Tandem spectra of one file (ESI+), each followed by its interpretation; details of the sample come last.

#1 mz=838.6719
158.1551: 6 <C9H20NO+>
259.2382: 11
276.2681: 27 <C19H34N+>
382.3706: 6 <C24H48NO2+>
478.4243: 8 <C30H56NO3+>
537.4926: 5 <C34H65O4+>
628.5848: 4 <C38H78NO5+>
640.6011: 26
642.6183: 7 <C43H80NO2+>
658.6140: 43 <C43H80NO3+>
666.5999: 5 <C41H80NO5+>
667.5941: 8 <C41H79O6+>
676.5883: 4
681.6603: 4
820.6619: 100 <C49H90NO8+ (loss of H2O)>
820.7304: 4
821.6492: 4 <C49H89O9+ (loss of NH3)>
838.6658: 5
ID: Ion C49H92NO9+, likely [M+H]+ of C49H91NO9; structure open. Confidence 0.93. RT 735 s.

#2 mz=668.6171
262.2523: 8 <C18H32N+>
280.2635: 12 <C18H34NO+>
298.2736: 4 <C18H36NO2+>
355.2957: 3
382.3908: 2
384.3231: 4
385.3267: 3
386.3418: 7
387.3508: 7 <C23H47O4+>
401.3601: 3
402.3520: 3
403.3639: 3
412.3869: 2
614.5854: 6
632.5762: 5
632.5985: 9 <C41H78NO3+ (loss of 2 H2O)>
650.6061: 66 <C41H80NO4+ (loss of H2O)>
668.6187: 100 <C41H82NO5+ (precursor)>
ID: Ion C41H82NO5+, likely [M+H]+ of C41H81NO5; structure open. Likely class: Sphingolipids. Confidence 0.95. RT 756 s.

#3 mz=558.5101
57.0747: 4
67.0603: 8
81.0709: 9 <C6H9+>
89.0598: 26
133.0843: 19
233.2236: 4
239.2357: 30 <C16H31O+>
299.2593: 100 <C18H35O3+>
299.2729: 13 <C22H35+>
523.4555: 23
523.4738: 53 <C33H63O4+ (loss of H2O + NH3)>
540.5305: 6
541.3829: 60
558.5157: 33 <C33H68NO5+ (precursor)>
ID: Lipid: DG 15:0_15:0 (C33H64O5, [M+NH4]+). The spectrum gives chain length, not branching or attachment site. RT 681 s.

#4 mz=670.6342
105.0709: 3
264.2643: 6
264.2794: 3
265.2520: 3
268.2635: 2
282.2789: 21 <C18H36NO+>
286.2578: 3
300.2892: 6 <C18H38NO2+>
346.3123: 2
386.3421: 16
387.3427: 20
403.3714: 5
404.3672: 6
591.4869: 4
616.5816: 4
634.6067: 15
652.6216: 87 <C41H82NO4+ (loss of H2O)>
670.6310: 100 <C41H84NO5+ (precursor)>
ID: Ion C41H84NO5+, likely [M+H]+ of C41H83NO5; structure open. Confidence 0.93. RT 782 s.

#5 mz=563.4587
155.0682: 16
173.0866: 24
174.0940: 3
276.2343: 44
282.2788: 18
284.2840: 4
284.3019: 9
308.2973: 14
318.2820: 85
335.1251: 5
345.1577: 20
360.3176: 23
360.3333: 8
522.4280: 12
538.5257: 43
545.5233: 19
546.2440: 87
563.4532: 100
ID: Not annotated. RT 682 s.

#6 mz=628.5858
122.0956: 2
266.9964: 2
268.2962: 3
280.2984: 14 <C19H38N+>
294.2432: 5 <C18H32NO2+>
298.3087: 28
316.3190: 4
330.3026: 5 <C19H40NO3+>
356.3141: 3
374.2341: 4
544.5549: 2
564.5676: 3
574.5508: 11
592.5471: 9
592.5693: 11 <C38H74NO3+ (loss of 2 H2O)>
610.4793: 2
610.5795: 76 <C38H76NO4+ (loss of H2O)>
628.5838: 100 <C38H78NO5+ (precursor)>
ID: [M+H]+ of Cer 38:0;O4, C38H77NO5. Confidence 0.93. RT 704 s.

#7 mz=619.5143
297.1931: 2
332.2933: 37 <C22H38NO+>
334.2367: 5
335.2419: 6
339.2424: 6 <C22H31N2O+>
352.2621: 2
374.3073: 3 <C24H40NO2+>
374.3423: 28 <C25H44NO+>
381.2908: 2
381.3006: 6
398.3857: 3
416.3871: 58 <C28H50NO+>
522.5104: 3
540.5331: 3
577.4793: 2
602.3129: 2
602.4893: 2
619.5194: 100 <C41H67N2O2+ (precursor)>
ID: Ion C41H67N2O2+, likely [M+H]+ of C41H66N2O2; structure open. Confidence 0.90. RT 695 s.
Candidates for C41H66N2O2 [M+H]+, with the chance of each: CCCCCCCCCCCCCCCC(=O)N(C(=O)Nc1c(C(C)C)cccc1C(C)C)c1c(C(C)C)cccc1C(C)C (in silico) (0.16); not listed (0.84)

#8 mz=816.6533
163.0724: 3
262.2505: 4
280.2601: 7
316.2852: 4
338.3373: 3
395.1935: 2
401.3609: 3
618.5721: 6 <C36H76NO6+>
622.6337: 4
622.6808: 3
636.5517: 4
636.5872: 51 <C44H76O2+•>
636.6259: 3
654.5990: 100 <C44H78O3+•>
655.5938: 3
665.5750: 4
798.6323: 3
816.6615: 11 <C46H90NO10+ (precursor)>
ID: Composition C46H90NO10+; not identified further. Likely class: Sphingolipids. Confidence 0.99. RT 711 s.

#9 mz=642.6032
109.1024: 2
137.1307: 2
276.2329: 3 <C18H30NO+>
282.3080: 2
294.3149: 2
295.3040: 6
312.2813: 7
312.3270: 27 <C20H42NO+>
318.2794: 5 <C21H36NO+>
330.2989: 2
330.3128: 4
360.3231: 6
364.2822: 7
398.2387: 2
563.4496: 13
606.5727: 12
624.5956: 69 <C39H78NO4+ (loss of H2O)>
642.6003: 100 <C39H80NO5+ (precursor)>
ID: [M+H]+ of Cer 39:0;O4, C39H79NO5. Confidence 0.95. RT 703 s.

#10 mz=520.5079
46.0705: 9
82.0674: 5
149.0592: 3
252.2710: 2
264.2675: 100 <C18H34N+>
282.2748: 6
282.2850: 9
520.5125: 29 <C34H66NO2+ (precursor)>
ID: [M+H-H2O]+ of Cer 18:1;O2/16:0, C34H67NO3 (rule-based lipid annotation). RT 678 s.

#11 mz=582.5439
111.1206: 2
258.2449: 4 <C15H32NO2+>
278.2849: 4 <C19H36N+>
306.3159: 9 <C21H40N+>
324.3272: 7 <C21H42NO+>
546.5231: 11 <C36H68NO2+ (loss of 2 H2O)>
546.5516: 3
564.5366: 100 <C36H70NO3+ (loss of H2O)>
582.5464: 50 <C36H72NO4+ (precursor)>
ID: Ion C36H72NO4+, likely [M+H]+ of C36H71NO4; structure open. Confidence 0.96. RT 681 s.

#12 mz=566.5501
62.0624: 4
107.0486: 3
133.0627: 3
145.0660: 4
163.0763: 10
177.0885: 5
194.1176: 4
195.0372: 19
282.2794: 100 <C18H36NO+>
283.2646: 8 <C18H35O2+>
283.2806: 6
300.2913: 36 <C18H38NO2+>
304.2562: 3
310.3112: 76 <C20H40NO+>
311.2928: 4
311.3080: 7
328.3231: 21 <C20H42NO2+>
395.1926: 8
ID: Ion C36H72NO3+, likely [M+H]+ of C36H71NO3; structure open. Confidence 0.95. RT 738 s.
Candidates for C36H71NO3 [M+H]+, with the chance of each: N-hexadecanoyl-N-(2-hydroxyethyl)octadecanamide, CCCCCCCCCCCCCCCCCC(=O)N(CCO)C(=O)CCCCCCCCCCCCCCC (0.06); CCCCCCCCCCCCCCCCCC(=O)NCCOC(=O)CCCCCCCCCCCCCCC (in silico) (0.03); CCCCCCCCCCCCCCCCCC(=O)OCCNC(=O)CCCCCCCCCCCCCCC (in silico) (0.03); not listed (0.88)

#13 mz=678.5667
89.0586: 6
97.1044: 4
107.0909: 3
121.0988: 5
131.0668: 5
133.0833: 5
150.0815: 7
177.1043: 3
201.1130: 3
247.2093: 7
291.2311: 8 <C19H31O2+>
435.3459: 34 <C27H47O4+>
463.3562: 3
463.3815: 100 <C29H51O4+>
549.4587: 8
549.4791: 25 <C34H63NO4+•>
619.6357: 5
661.4431: 14
ID: Level 4: C41H76NO6+. RT 687 s.

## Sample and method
Source given for the study: unidentified soil organisms
Mass spectrometer: TripleTOF 5600
Study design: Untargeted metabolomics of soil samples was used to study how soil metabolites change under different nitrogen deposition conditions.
Material: soil
Method: positive mode, TripleTOF 5600
Project: Nitrogen deposition soil samples
